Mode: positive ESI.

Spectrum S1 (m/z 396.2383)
strong (>30%): 117.0548 [C5H9O3+] 183.1382 [C11H19O2+] 361.2017 [C21H29O5+] 379.1747
medium (5-30%): 287.1641 [C18H23O3+] 301.1434 [C18H21O4+] 329.1752 [C20H25O4+] 333.1696 [C19H25O5+] 347.1489 361.1638
Result: C21H34NO6+; most likely C21H30O6 as [M+NH4]+. No structure assigned. Estimated probability 0.99. RT = 500 s

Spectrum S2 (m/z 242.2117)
strong (>30%): 81.0701 [C6H9+] 83.0858 [C6H11+] 95.0856 [C7H11+] 97.1012 [C7H13+] 109.1013 [C8H13+] 123.1170 [C9H15+] 149.0963 189.1641 [C14H21+] 242.2114 [C14H28NO2+ precursor]
medium (5-30%): 151.0760
Result: C14H28NO2+; most likely C14H24O2 as [M+NH4]+. No structure assigned. Estimated probability 0.95. RT = 501 s

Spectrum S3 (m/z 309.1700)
strong (>30%): 83.0858 [C6H11+] 143.1068 [C8H15O2+] 149.0235 [C8H5O3+]
medium (5-30%): 111.0806 [C7H11O+] 171.1170 [C13H15+] 189.1278 [C13H17O+] 217.1227 [C14H17O2+] 231.1383 [C15H19O2+] 277.1438 [C16H21O4+] 291.1594 [C17H23O4+]
Result: C17H25O5+; most likely C17H24O5 as [M+H]+. No structure assigned. Estimated probability 0.96. RT = 501 s

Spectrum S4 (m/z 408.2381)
strong (>30%): 111.0441 [C6H7O2+] 155.0704 [C8H11O3+] 187.0967 [C9H15O4+] 327.1958 [C21H27O3+] 355.1905 [C22H27O4+] 359.1485 373.1635 373.2015 [C22H29O5+] 391.1740 391.2132
Result: C22H34NO6+; most likely C22H30O6 as [M+NH4]+. No structure assigned. Estimated probability 0.96. RT = 504 s

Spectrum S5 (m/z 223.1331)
strong (>30%): 135.1170 [C10H15+] 163.1119 [C11H15O+] 191.1068 [C12H15O2+]
medium (5-30%): 107.0856 [C8H11+] 121.1013 [C9H13+] 145.1013 [C11H13+] 223.1327 [C13H19O3+ precursor]
weak (<5%): 93.0700 135.0808 149.0963 [C10H13O+]
Result: Ion formula C13H19O3+; adduct and structure open. Estimated probability 1.00. RT = 504 s

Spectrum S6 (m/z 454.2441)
strong (>30%): 150.0916 [C9H12NO+] 151.0951
medium (5-30%): 316.1187 317.1209 359.1856 [C21H27O5+] 380.1694 387.1805 [C22H27O6+] 405.1983 412.1960 [C20H30NO8+] 419.2071 [C23H31O7+]
Result: Ion formula C23H36NO8+; adduct and structure open. Estimated probability 0.98. RT = 505 s

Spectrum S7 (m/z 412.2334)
strong (>30%): 257.2115 [C15H29O3+] 299.1641 [C19H23O3+] 317.1384 [C18H21O5+] 317.1755 [C19H25O4+] 345.1703 [C20H25O5+] 363.1433 363.1811 [C20H27O6+] 377.1580 377.1963 [C21H29O6+] 395.1642
Result: C21H34NO7+; most likely C21H30O7 as [M+NH4]+. No structure assigned. Estimated probability 0.94. RT = 505 s

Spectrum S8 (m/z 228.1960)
strong (>30%): 95.0856 [C7H11+] 228.1974 [C13H26NO2+ precursor]
medium (5-30%): 81.0701 [C6H9+] 100.1122 [C6H14N+] 101.1155 109.1013 [C8H13+] 133.1012 [C10H13+] 161.1328 [C12H17+] 196.1699 [C12H22NO+] 211.1696 [C13H23O2+]
Result: Ion formula C13H26NO2+; adduct and structure open. Estimated probability 1.00. RT = 505 s

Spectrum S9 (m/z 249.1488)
strong (>30%): 189.0914 [C12H13O2+] 189.1275 [C13H17O+] 217.1225 [C14H17O2+] 249.1487 [C15H21O3+ precursor]
medium (5-30%): 119.0857 [C9H11+] 151.1120 171.1170 [C13H15+] 207.1382 [C13H19O2+] 217.0870 231.1384 [C15H19O2+]
Result: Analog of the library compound (CC1C(=O)OC2C1CCC1(C)C(=O)C(=O)C(O)C(C)C21); mass difference -31.9898, -O2. That gives C15H20O3 ([M+H]+). The formula is firmer than the structure. RT = 505 s

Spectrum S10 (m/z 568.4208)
strong (>30%): 99.0442 [C5H7O2+] 568.4217 [C32H58NO7+ precursor]
medium (5-30%): 95.0857 [C7H11+] 107.0856 [C8H11+] 133.0863 170.1180 [C9H16NO2+] 326.2331 [C18H32NO4+] 532.3995 [C32H54NO5+] 550.4107 [C32H56NO6+]
weak (<5%): 308.2220 [C18H30NO3+]
Result: Ion formula C32H58NO7+; adduct and structure open. Estimated probability 0.99. RT = 507 s

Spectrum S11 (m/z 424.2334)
strong (>30%): 107.0858 [C8H11+] 265.2723 329.1751 [C20H25O4+] 347.1855 [C20H27O5+] 357.1699 [C21H25O5+] 361.2016 [C21H29O5+] 371.1828 375.1826 389.1964 [C22H29O6+] 407.2110
Result: C22H34NO7+; most likely C22H30O7 as [M+NH4]+. No structure assigned. Estimated probability 0.96. RT = 509 s

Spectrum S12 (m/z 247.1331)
strong (>30%): 169.1013 [C13H13+] 211.1120 [C15H15O+] 229.1228 [C15H17O2+] 247.1333 [C15H19O3+ precursor]
medium (5-30%): 109.0649 [C7H9O+] 124.0871 183.1171 [C14H15+] 187.1119 [C13H15O+] 187.1483 205.1589
Result: Ion formula C15H19O3+; adduct and structure open. Estimated probability 1.00. RT = 510 s

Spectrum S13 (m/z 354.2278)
strong (>30%): 109.0648 [C7H9O+] 165.0913 [C10H13O2+] 245.1539 [C16H21O2+] 259.1334 [C16H19O3+] 305.1387 305.1751 [C18H25O4+] 319.1541 319.1909 [C19H27O4+] 337.1643 337.2014 [C19H29O5+]
Result: C19H32NO5+; most likely C19H28O5 as [M+NH4]+. No structure assigned. Estimated probability 0.99. RT = 513 s

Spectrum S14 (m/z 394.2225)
strong (>30%): 299.1644 [C19H23O3+] 313.1803 [C20H25O3+] 327.1592 [C20H23O4+] 331.1909 [C20H27O4+] 345.1702 [C20H25O5+] 359.1857 [C21H27O5+] 377.1575 377.1965 [C21H29O6+]
medium (5-30%): 107.0857 [C8H11+] 317.1753 [C19H25O4+]
Result: C21H32NO6+; most likely C21H28O6 as [M+NH4]+. No structure assigned. Estimated probability 0.98. RT = 514 s

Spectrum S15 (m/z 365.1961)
strong (>30%): 95.0493 [C6H7O+] 107.0856 [C8H11+] 109.0649 [C7H9O+] 119.0857 [C9H11+] 165.0912 [C10H13O2+] 169.0860 [C9H13O3+] 287.1640 [C18H23O3+] 330.1778 347.1862 [C20H27O5+] 348.1880
Result: Ion formula C20H29O6+; adduct and structure open. Estimated probability 1.00. RT = 515 s

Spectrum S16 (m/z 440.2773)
strong (>30%): 104.1071 [C5H14NO+] 184.0736 [C5H15NO4P+] 345.1696 391.1750 405.1882
medium (5-30%): 95.0857 [C7H11+] 107.0857 [C8H11+] 313.1434 373.1624 423.2040
Result: Level 3: LPC 12:0 | C20H42NO7P | [M+H]+. RT = 516 s

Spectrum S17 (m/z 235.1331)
strong (>30%): 98.0966 133.1014 [C10H13+] 161.0963 [C11H13O+] 175.1120 [C12H15O+] 203.1068 [C13H15O2+] 235.1329 [C14H19O3+ precursor]
medium (5-30%): 119.0857 [C9H11+] 147.1170 [C11H15+] 157.1014 [C12H13+] 179.1071 [C11H15O2+]
Result: Ion formula C14H19O3+; adduct and structure open. Estimated probability 1.00. RT = 516 s

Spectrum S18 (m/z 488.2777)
strong (>30%): 104.1071 [C5H14NO+] 184.0736 [C5H15NO4P+]
medium (5-30%): 86.0966 [C5H12N+] 124.9999 [C2H6O4P+] 470.2682 [C24H41NO6P+] 488.2786 [C24H43NO7P+ precursor]
weak (<5%): 91.0544 93.0699 95.0856 107.0855
Result: lysophosphatidylcholine; LPC 16:4; C24H42NO7P; [M+H]+. RT = 516 s

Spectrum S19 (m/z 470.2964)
strong (>30%): 139.1119 [C9H15O+] 155.1068 [C9H15O2+] 171.1381 [C10H19O2+]
medium (5-30%): 81.0702 [C6H9+] 89.0599 [C4H9O2+] 117.0548 [C5H9O3+] 121.1013 [C9H13+] 133.0861 [C6H13O3+] 183.1383 [C11H19O2+] 283.1749 [C12H27O7+]
Result: C21H44NO10+; most likely C21H40O10 as [M+NH4]+. No structure assigned. Estimated probability 0.94. RT = 517 s

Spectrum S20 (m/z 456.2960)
strong (>30%): 95.0856 [C7H11+] 109.1012 [C8H13+] 133.1012 [C10H13+] 137.0963 [C9H13O+] 151.0755 [C9H11O2+] 169.0863 [C9H13O3+] 195.1016 [C11H15O3+] 213.1121 [C11H17O4+] 385.2399 403.2521
Result: C24H42NO7+; most likely C24H38O7 as [M+NH4]+. No structure assigned. Estimated probability 0.96. RT = 518 s

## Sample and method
Source given for the study: Ocean Environmental Samples
MS platform: Q Exactive
Method: Q Exactive
Dataset: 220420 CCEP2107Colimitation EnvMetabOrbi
